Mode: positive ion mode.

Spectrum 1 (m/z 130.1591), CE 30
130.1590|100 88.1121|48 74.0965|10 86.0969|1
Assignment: The ion is C8H20N+. Class: Organonitrogen compounds. RT = 12.8 min.
Fragment ions: 74.0965 C4H12N+ loss of C4H8; 88.1121 C5H14N+ loss of C3H6; 130.1590 C8H20N+ precursor

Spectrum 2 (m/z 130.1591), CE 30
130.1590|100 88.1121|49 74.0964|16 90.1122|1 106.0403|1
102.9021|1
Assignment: The ion is C8H20N+. RT = 12.8 min.
Fragment ions: 74.0964 C4H12N+ loss of C4H8; 88.1121 C5H14N+ loss of C3H6; 130.1590 C8H20N+ precursor

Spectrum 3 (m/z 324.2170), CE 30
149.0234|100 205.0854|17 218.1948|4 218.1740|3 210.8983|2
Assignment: The ion is C18H30NO4+. Class: Benzene and substituted derivatives. RT = 12.7 min.
Fragment ions: 149.0234 C8H5O3+
Ranked candidates for C18H26O4 [M+NH4]+: Dipentyl phthalate, CCCCCOC(=O)c1ccccc1C(=O)OCCCCC: 0.10; not listed: 0.90

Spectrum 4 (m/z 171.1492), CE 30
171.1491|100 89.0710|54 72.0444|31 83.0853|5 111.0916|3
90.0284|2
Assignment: C9H19N2O+; most likely C9H18N2O as [M+H]+. No structure assigned. RT = 12.8 min.
Fragment ions: 72.0444 C3H6NO+ loss of C6H13N; 83.0853 C6H11+ loss of C3H8N2O; 89.0710 C3H9N2O+ loss of C6H10; 111.0916 C6H11N2+ loss of C3H8O; 171.1491 C9H19N2O+ precursor
Ranked candidates for C9H18N2O [M+H]+: 3-Cyclohexyl-1,1-dimethylurea, CN(C)C(=O)NC1CCCCC1: 0.14; not listed: 0.86

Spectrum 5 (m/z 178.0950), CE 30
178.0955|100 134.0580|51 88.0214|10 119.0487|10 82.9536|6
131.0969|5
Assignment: The ion is C7H13N3NaO+. This ion alone may not settle the call. RT = 12.8 min.
Fragment ions: 134.0580 C6H9NNaO+ loss of CH4N2; 178.0955 C7H13N3NaO+ precursor

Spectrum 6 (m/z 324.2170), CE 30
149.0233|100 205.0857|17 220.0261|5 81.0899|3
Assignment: The ion is C18H30NO4+. Class: Benzene and substituted derivatives. RT = 12.8 min.
Fragment ions: 149.0233 C8H5O3+
Ranked candidates for C18H26O4 [M+NH4]+: Dipentyl phthalate, CCCCCOC(=O)c1ccccc1C(=O)OCCCCC: 0.11; not listed: 0.89

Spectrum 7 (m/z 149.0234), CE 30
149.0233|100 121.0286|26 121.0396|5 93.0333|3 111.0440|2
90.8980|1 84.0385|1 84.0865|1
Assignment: The ion is C8H5O3+. RT = 12.8 min.
Fragment ions: 93.0333 C6H5O+ loss of C2O2; 121.0286 C7H5O2+ loss of CO; 149.0233 C8H5O3+ precursor

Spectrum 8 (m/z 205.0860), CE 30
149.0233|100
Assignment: The ion is C12H13O3+. RT = 12.7 min.
Fragment ions: 149.0233 C8H5O3+ loss of C4H8

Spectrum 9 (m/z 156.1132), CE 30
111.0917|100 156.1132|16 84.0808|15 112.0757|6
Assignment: C7H14N3O+; most likely C7H13N3O as [M+H]+. No structure assigned. RT = 12.8 min.
Fragment ions: 84.0808 C5H10N+ loss of C2H4N2O; 111.0917 C6H11N2+ loss of CH3NO; 112.0757 C6H10NO+ loss of CH4N2; 156.1132 C7H14N3O+ precursor

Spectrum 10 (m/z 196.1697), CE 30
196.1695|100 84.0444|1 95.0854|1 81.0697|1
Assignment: The ion is C12H22NO+. RT = 12.9 min.
Fragment ions: 81.0697 C6H9+; 84.0444 C4H6NO+; 95.0854 C7H11+; 196.1695 C12H22NO+ precursor

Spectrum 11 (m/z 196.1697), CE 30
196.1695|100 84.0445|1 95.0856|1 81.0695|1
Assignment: The ion is C12H22NO+. RT = 12.8 min.
Fragment ions: 81.0695 C6H9+; 84.0445 C4H6NO+; 95.0856 C7H11+; 196.1695 C12H22NO+ precursor

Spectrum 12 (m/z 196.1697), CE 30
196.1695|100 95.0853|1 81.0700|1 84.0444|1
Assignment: The ion is C12H22NO+. RT = 12.8 min.
Fragment ions: 81.0700 C6H9+; 84.0444 C4H6NO+; 95.0853 C7H11+; 196.1695 C12H22NO+ precursor

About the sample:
Organism: Homo sapiens
Acquired on: Thermo Q Exactive HF hybrid Orbitrap
This injection: material: iPSC-derived cardiomyocytes; mass range: lowmz; treatment: fatty acid supplementation; time: 6 days; genotype: HADHA mutant; method: reversed phase C18, positive mode
Project: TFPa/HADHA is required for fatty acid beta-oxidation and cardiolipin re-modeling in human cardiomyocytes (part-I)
